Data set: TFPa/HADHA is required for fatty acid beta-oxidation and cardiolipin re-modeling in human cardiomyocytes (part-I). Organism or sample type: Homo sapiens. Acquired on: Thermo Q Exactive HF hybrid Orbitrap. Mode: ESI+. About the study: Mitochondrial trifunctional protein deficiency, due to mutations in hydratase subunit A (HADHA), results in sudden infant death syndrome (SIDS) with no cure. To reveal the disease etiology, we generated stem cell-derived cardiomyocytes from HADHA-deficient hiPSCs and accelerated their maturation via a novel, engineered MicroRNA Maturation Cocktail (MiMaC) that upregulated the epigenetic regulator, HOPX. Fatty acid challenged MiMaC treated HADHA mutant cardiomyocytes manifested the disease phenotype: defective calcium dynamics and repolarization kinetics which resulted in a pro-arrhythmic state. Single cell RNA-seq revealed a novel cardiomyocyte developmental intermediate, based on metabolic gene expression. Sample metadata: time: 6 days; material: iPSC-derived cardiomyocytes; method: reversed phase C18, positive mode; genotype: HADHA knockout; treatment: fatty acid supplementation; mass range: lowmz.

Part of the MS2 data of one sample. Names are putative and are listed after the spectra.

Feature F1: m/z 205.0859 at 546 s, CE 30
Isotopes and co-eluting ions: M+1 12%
over 50%: 149.023 [C8H5O3+]
up to 10%: 121.029, 167.034
Feature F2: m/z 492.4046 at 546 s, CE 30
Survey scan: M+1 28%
over 50%: 102.128 [C6H16N+]
10 to 50%: 85.101 [C6H13+]
up to 10%: 80.948, 115.117, 319.122, 449.463
Feature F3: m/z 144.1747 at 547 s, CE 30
over 50%: 144.175 [precursor]
10 to 50%: 74.096 [C4H12N+], 102.128 [C6H16N+]
up to 10%: 78.017
Feature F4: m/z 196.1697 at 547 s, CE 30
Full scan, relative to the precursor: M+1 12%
over 50%: 196.170 [precursor]
up to 10%: 81.070 [C6H9+], 84.045 [C4H6NO+], 95.085 [C7H11+]
Feature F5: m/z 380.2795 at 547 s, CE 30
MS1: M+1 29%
over 50%: 102.128 [C6H16N+]
10 to 50%: 85.101 [C6H13+]
up to 10%: 217.909
Feature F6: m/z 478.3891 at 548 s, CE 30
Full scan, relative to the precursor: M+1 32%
over 50%: 88.112 [C5H14N+]
up to 10%: 71.086, 218.136
Feature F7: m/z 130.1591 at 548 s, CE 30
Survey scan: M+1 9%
over 50%: 88.112 [C5H14N+], 130.159 [precursor]
up to 10%: 74.096 [C4H12N+], 86.096 [C5H12N+]
Feature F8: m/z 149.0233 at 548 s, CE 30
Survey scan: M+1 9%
over 50%: 149.023 [precursor]
10 to 50%: 121.028 [C7H5O2+]
up to 10%: 93.033 [C6H5O+], 111.044, 121.039

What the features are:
F1 (205.0859): The ion is C12H13O3+.
F2 (492.4046): Tentative composition C30H54NO4+.
F3 (144.1747): C9H22N+; most likely C9H21N as [M+H]+. No structure assigned. Likely class: Organonitrogen compounds. Confidence 0.94.
Candidates for C9H21N [M+H]+, with the chance of each: Tripropylamine, CCCN(CCC)CCC 0.31 | N-methyl-N-propylpentan-1-amine, CCCCCN(C)CCC 0.03 | other 0.66
F4 (196.1697): The ion is C12H22NO+.
F5 (380.2795): The ion is C22H38NO4+. Confidence 0.93.
F6 (478.3891): The ion is C29H52NO4+. Likely class: Steroids and steroid derivatives.
F7 (130.1591): The ion is C8H20N+. Likely class: Organonitrogen compounds. Confidence 1.00.
F8 (149.0233): The ion is C8H5O3+. Confidence 1.00.
